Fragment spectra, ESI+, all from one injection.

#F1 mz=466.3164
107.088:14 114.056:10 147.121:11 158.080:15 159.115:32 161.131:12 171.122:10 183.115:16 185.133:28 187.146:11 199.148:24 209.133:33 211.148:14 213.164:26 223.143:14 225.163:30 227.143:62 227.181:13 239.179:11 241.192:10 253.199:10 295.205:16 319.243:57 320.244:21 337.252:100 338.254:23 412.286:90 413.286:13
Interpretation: C26H43NO6, [M+H]+: glycocholic acid or an isomer (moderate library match). N(CC(=O)O)C(=O)CCC(C)C1CCC2C3C(O)CC4CC(O)CCC4(C)C3CC(O)C12C. Eluted at 4.5 min.

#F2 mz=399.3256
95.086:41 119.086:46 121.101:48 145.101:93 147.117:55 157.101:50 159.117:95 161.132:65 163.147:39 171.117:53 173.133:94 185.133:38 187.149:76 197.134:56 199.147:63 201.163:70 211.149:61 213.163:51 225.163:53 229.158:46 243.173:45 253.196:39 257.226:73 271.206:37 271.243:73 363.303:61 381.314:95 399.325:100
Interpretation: The ion is C27H43O2+. Eluted at 4.6 min.

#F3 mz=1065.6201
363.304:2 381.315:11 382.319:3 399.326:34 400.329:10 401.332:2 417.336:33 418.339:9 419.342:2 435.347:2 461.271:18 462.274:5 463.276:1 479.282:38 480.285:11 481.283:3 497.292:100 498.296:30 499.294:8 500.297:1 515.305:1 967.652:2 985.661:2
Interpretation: The ion is C54H97O16S2+. Class: Steroids and steroid derivatives. Eluted at 4.6 min.
Candidates for C27H48O8S [2M+H]+, with the chance of each: 5b-Cyprinol sulfate, CC(CCCC(CO)COS(=O)(=O)O)C1CCC2C3C(O)CC4CC(O)CCC4(C)C3CC(O)C12C: 0.24; CC(CCCC(CO)COS(=O)(=O)O)C1CCC2C3C(O)CC4CC(O)CCC4(C)C3C(O)CC12C: 0.07; CC(CCCC(C)(O)COS(=O)(=O)O)C1CCC2C3C(O)CC4CC(O)CCC4(C)C3CC(O)C12C: 0.03; something else: 0.66

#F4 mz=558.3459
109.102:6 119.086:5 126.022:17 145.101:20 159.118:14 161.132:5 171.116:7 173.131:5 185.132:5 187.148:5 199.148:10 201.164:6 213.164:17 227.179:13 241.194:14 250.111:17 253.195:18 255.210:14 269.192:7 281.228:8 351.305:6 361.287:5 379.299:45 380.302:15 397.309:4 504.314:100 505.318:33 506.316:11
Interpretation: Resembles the [M+H]+ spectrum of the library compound (CC(CC(=O)NCCS(=O)(=O)O)C1CCC2C3C(O)CC4CC(O)CCC4(C)C3CC(O)C12C, m/z 502.2833); the precursor differs by +C4H8. (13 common, 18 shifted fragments) So [M+H]+ of C29H51NO7S. The formula is firmer than the structure. Eluted at 4.8 min.

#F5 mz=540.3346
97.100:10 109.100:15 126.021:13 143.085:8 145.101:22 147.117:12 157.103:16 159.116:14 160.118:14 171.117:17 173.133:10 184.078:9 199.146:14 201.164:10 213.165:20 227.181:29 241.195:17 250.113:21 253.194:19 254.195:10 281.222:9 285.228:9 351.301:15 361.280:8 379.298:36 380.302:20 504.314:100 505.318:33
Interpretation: The ion is C29H50NO6S+. Eluted at 4.8 min.
Candidates for C29H51NO7S [M+H-H2O]+, with the chance of each: CC(CCCC(C)C1CCC2C3C(O)CC4CC(O)CCC4(C)C3CC(O)C12C)C(=O)NCCS(=O)(=O)O: 0.26; something else: 0.74

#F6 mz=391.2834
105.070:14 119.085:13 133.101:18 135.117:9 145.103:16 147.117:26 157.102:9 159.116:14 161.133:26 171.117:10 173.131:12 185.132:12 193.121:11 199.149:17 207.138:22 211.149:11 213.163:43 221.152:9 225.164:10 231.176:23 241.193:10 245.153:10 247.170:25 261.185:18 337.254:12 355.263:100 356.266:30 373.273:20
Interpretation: Putatively cholic acid (C24H40O5, [M+H-H2O]+): CC(CCC(=O)O)C1CCC2C3C(O)CC4CC(O)CCC4(C)C3CC(O)C12C. Eluted at 4.9 min.

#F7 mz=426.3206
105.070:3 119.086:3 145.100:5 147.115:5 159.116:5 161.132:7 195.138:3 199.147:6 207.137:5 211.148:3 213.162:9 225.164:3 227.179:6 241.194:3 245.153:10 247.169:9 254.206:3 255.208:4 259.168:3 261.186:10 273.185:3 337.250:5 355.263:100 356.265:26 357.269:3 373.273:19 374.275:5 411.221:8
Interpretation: cholic acid, CC(CCC(=O)O)C1CCC2C3C(O)CC4CC(O)CCC4(C)C3CC(O)C12C or a close isomer (C24H40O5, [M+NH4]+). Class: Steroids and steroid derivatives. Eluted at 4.9 min.
Candidates for C24H40O5 [M+NH4]+, with the chance of each: cholic acid, CC(CCC(=O)O)C1CCC2C3C(O)CC4CC(O)CCC4(C)C3CC(O)C12C: 0.44; Muricholic acid, CC(CCC(=O)O)C1CCC2C3C(O)C(O)C4CC(O)CCC4(C)C3CCC12C: 0.10; CC(CCC(=O)O)C1C(O)CC2C3C(O)CC4CCCCC4(C)C3CC(O)C21C: 0.07; CC(CCC(=O)O)C1CC(O)C2C3CCC4CC(O)CCC4(C)C3C(O)CC12C: 0.05; 1,3,12-Trihydroxycholan-24-oic acid, CC(CCC(=O)O)C1CCC2C3CCC4CC(O)CC(O)C4(C)C3CC(O)C12C: 0.04; something else: 0.30

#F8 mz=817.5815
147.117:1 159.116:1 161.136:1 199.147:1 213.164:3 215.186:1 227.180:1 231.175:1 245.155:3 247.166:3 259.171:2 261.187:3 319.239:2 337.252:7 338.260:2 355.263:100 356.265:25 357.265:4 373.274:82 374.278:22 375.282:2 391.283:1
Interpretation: The ion is C48H81O10+. Class: Steroids and steroid derivatives. Eluted at 4.9 min.
Candidates for C24H40O5 [2M+H]+, with the chance of each: cholic acid, CC(CCC(=O)O)C1CCC2C3C(O)CC4CC(O)CCC4(C)C3CC(O)C12C: 0.30; something else: 0.70

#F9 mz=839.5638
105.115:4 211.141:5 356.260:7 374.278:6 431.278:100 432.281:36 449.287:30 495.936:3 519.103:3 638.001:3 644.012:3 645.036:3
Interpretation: The ion is C48H80NaO10+. Eluted at 4.9 min.

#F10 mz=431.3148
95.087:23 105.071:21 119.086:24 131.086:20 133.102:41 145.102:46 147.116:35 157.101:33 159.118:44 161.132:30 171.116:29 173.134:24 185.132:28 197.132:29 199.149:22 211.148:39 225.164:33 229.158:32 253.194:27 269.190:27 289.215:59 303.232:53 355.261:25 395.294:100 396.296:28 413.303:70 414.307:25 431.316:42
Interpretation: The ion is C27H43O4+. Eluted at 5.0 min.

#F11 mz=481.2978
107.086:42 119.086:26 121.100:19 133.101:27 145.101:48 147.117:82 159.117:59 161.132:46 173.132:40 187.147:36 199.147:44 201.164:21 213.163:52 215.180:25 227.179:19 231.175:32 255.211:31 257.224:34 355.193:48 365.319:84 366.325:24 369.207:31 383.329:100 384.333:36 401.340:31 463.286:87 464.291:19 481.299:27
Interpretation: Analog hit: CARP toxin | CC(CCCC(CO)COS(=O)(=O)O)C1CCC2C3C(O)CC4CC(O)CCC4(C)C3CC(O)C12C | [M+H-H2O]+ | delta -34.0055 | -H2O2. 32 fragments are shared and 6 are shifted. Ion formula C27H45O5S+. Treat the relationship as a lead only. Eluted at 5.2 min.

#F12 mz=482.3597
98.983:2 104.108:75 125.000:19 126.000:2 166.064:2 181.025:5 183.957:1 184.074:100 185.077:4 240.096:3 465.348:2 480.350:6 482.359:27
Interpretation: [M+H]+ of LPC O-16:0, C24H52NO6P; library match, given at the level the spectrum supports. Eluted at 6.0 min.

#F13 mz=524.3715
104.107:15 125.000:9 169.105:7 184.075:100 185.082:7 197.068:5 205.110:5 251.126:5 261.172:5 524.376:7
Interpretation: The ion is C26H55NO7P+. Eluted at 6.4 min.

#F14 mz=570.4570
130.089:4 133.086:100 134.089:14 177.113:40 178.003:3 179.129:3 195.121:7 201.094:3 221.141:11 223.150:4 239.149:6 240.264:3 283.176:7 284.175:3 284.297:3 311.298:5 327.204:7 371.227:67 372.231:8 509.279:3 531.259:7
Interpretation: C29H64NO9+; most likely C29H60O9 as [M+NH4]+. No structure assigned. Eluted at 6.8 min.
Candidates for C29H60O9 [M+NH4]+, with the chance of each: CCCCCCCCCCCC(C)OCCOCCOCCOCCOCCOCCOCCOCCO: 0.27; CCCCCCCCCCCCCOCCOCCOCCOCCOCCOCCOCCOCCO: 0.18; something else: 0.55

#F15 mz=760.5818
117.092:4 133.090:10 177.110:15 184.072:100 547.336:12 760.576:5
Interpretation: Level 3: PC 34:1 | C42H82NO8P | [M+H]+. Eluted at 7.0 min.

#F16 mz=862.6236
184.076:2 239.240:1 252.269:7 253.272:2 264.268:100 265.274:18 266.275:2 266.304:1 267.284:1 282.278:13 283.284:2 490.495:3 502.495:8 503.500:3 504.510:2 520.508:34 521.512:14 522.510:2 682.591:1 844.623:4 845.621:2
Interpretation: Hex2Cer 18:1;O2/16:0, C46H87NO13, [M+H]+ (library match). Eluted at 8.2 min.

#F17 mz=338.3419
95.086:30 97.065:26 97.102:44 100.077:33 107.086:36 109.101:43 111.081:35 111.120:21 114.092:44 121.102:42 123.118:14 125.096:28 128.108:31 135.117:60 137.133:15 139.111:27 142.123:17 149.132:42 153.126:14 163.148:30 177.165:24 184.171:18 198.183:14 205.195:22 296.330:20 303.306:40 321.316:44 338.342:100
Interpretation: Lipid FA 22:1 amide (C22H43NO, [M+H]+); chains and positions are not fixed. Eluted at 8.2 min.

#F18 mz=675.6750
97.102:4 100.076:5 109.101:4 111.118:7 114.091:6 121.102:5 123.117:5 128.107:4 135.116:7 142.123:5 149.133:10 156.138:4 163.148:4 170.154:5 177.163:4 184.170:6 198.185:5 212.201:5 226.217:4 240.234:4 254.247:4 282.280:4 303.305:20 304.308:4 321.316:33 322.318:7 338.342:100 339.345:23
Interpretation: The ion is C44H87N2O2+. Class: Fatty Acyls. Eluted at 8.3 min.

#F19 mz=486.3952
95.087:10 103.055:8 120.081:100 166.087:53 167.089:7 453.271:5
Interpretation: C31H52NO3+; most likely C31H51NO3 as [M+H]+. No structure assigned. Eluted at 8.3 min.

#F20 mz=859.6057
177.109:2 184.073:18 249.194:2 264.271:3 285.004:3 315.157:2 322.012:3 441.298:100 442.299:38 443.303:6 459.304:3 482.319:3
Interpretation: The ion is C52H84NaO8+. Eluted at 8.4 min.

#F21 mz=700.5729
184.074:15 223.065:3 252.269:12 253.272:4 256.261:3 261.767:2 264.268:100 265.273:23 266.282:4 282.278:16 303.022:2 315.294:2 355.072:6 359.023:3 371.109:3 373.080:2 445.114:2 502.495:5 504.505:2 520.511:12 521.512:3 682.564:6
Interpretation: Level 3: HexCer 18:1;O2/16:0 | C40H77NO8 | [M+H]+. Eluted at 8.5 min.

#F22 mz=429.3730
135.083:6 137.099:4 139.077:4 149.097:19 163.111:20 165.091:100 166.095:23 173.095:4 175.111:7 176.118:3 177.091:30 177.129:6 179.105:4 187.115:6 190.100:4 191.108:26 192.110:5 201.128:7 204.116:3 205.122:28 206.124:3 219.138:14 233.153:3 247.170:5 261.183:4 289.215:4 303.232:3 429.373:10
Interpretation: The ion is C29H49O2+. Eluted at 8.8 min.
Candidates for C29H48O2 [M+H]+, with the chance of each: Cc1c(C)c2c(c(C)c1O)CCC(C)(C=CCC(C)CCCC(C)CCCC(C)C)O2: 0.26; something else: 0.74

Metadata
Study organism: Chordata
Instrument: maXis
Health: no disease reported
Method: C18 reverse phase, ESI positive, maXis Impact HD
Material: feces (bile acid extract)
Extract: methanol (100%)
Animal group: birds
Dataset: TEST Bile Acids
Accession: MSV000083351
